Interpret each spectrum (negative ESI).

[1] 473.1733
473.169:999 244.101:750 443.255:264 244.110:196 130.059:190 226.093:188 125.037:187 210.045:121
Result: No annotation. Retention time: 7.0 min. CE 30.

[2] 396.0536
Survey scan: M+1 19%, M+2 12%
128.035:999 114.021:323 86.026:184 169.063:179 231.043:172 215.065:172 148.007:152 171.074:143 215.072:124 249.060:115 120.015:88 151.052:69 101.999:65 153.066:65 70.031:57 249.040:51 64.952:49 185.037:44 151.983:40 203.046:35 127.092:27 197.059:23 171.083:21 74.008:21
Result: Likely formula C12H19N3O8S2 ([M-H]-, ion C12H18N3O8S2-). Class: Carboxylic acids and derivatives. Retention time: 7.1 min. CE 30.
Peak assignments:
  249.040 C4H13N2O8S-
  231.043 C8H11N2O4S-
  215.072 C8H13N3O2S-•
  215.065 C12H11N2S-
  169.063 C7H9N2O3-
  153.066 C7H9N2O2-
  151.052 C7H7N2O2-
  148.007 C4H6NO3S-
  128.035 C5H6NO3-
  86.026 C3H4NO2-
  70.031 C3H4NO-
  64.952 HS2-
Candidates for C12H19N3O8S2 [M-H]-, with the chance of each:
  NC(CCC(=O)NC(CSSCC(NC=O)C(=O)O)C(=O)O)C(=O)O (in silico) (16%)
  not listed (84%)

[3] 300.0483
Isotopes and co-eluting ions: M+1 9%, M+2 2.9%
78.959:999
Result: Likely formula C8H16NO9P ([M-H]-, ion C8H15NO9P-). Class: Organooxygen compounds. Retention time: 7.1 min. CE 30.
Peak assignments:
  78.959 O3P-
Candidates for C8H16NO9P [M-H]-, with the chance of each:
  N-Acetyl-glucosamine 1-phosphate, CC(=O)NC1C(OP(=O)(O)O)OC(CO)C(O)C1O (28%)
  N-Acetyl-D-Glucosamine 6-Phosphate, CC(=O)NC1C(O)OC(COP(=O)(O)O)C(O)C1O (5%)
  not listed (67%)

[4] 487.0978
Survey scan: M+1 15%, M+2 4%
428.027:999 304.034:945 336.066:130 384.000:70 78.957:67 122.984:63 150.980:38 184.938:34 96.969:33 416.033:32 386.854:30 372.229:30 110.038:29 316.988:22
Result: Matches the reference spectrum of Citicoline. Formula C14H26N4O11P2, ion [M-H]-, structure C[N+](C)(C)CCOP(=O)(O)OP(=O)([O-])OCC1OC(n2ccc(N)nc2=O)C(O)C1O. Class: Nucleosides, nucleotides, and analogues / Pyrimidine nucleotides. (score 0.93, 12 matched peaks). Retention time: 7.1 min. CE 30.
Peak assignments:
  428.027 C11H16N3O11P2- (loss of C3H9N)
  384.000 C9H12N3O10P2-
  336.066 C11H18N2O6P2-•
  150.980 C3H4O5P-
  122.984 C2H4O4P-
  96.969 H2O4P- dihydrogen phosphate

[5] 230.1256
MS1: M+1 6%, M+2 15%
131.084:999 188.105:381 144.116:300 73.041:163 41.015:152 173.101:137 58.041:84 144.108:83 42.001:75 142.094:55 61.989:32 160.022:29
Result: Likely formula C8H17N5O3 ([M-H]-, ion C8H16N5O3-). Class: Carboxylic acids and derivatives. Retention time: 7.3 min. CE 30.
Peak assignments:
  188.105 C7H14N3O3- (loss of CH2N2)
  131.084 C5H11N2O2- (loss of C3H5N3O)
  73.041 C2H5N2O-
Candidates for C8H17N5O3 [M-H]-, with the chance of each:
  Gly-Arg, N=C(N)NCCCC(NC(=O)CN)C(=O)O (46%)
  not listed (54%)

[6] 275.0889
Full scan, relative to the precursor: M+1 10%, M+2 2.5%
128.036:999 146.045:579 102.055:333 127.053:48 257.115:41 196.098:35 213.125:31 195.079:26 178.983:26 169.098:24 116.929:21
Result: The ion is C10H15N2O7-. Class: Carboxylic acids and derivatives. Retention time: 7.4 min. CE 30.
Peak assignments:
  146.045 C5H8NO4-
  128.036 C5H6NO3-
  102.055 C4H8NO2-

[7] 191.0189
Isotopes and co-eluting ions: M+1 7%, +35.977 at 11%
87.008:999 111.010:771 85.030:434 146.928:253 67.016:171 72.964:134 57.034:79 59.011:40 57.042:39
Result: Tentative composition C6H7O7-. Possibly formed in the source. Retention time: 7.9 min. CE 30.
Peak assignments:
  87.008 C3H3O3-
  85.030 C4H5O2-
  57.034 C3H5O-

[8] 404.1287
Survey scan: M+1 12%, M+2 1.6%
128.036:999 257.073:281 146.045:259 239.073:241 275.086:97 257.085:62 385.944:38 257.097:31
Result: The ion is C15H22N3O10-. Class: Carboxylic acids and derivatives. Retention time: 7.9 min. CE 30.
Peak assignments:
  146.045 C5H8NO4-
  128.036 C5H6NO3-

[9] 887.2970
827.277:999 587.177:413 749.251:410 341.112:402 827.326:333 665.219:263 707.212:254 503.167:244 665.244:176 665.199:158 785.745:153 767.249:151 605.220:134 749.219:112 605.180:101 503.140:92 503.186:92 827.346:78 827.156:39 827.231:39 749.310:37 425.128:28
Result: No annotation. Retention time: 8.3 min. CE 30.

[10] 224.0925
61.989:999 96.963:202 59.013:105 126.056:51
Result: The ion is C11H14NO4-. Retention time: 10.6 min. CE 30.
Peak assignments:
  126.056 C6H8NO2- (loss of C5H6O2)
  59.013 C2H3O2-

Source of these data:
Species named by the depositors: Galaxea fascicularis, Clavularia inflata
MS platform: ABI Sciex 6600 TripleTOF
This injection: time: 72 h; material: whole coral holobiont; treatment: heat stress (33 °C); method: HILIC, negative mode; chromatography: HILIC; ACQUITY UPLC BEH Amide (100 x 2.1mm,1.7um)
Dataset: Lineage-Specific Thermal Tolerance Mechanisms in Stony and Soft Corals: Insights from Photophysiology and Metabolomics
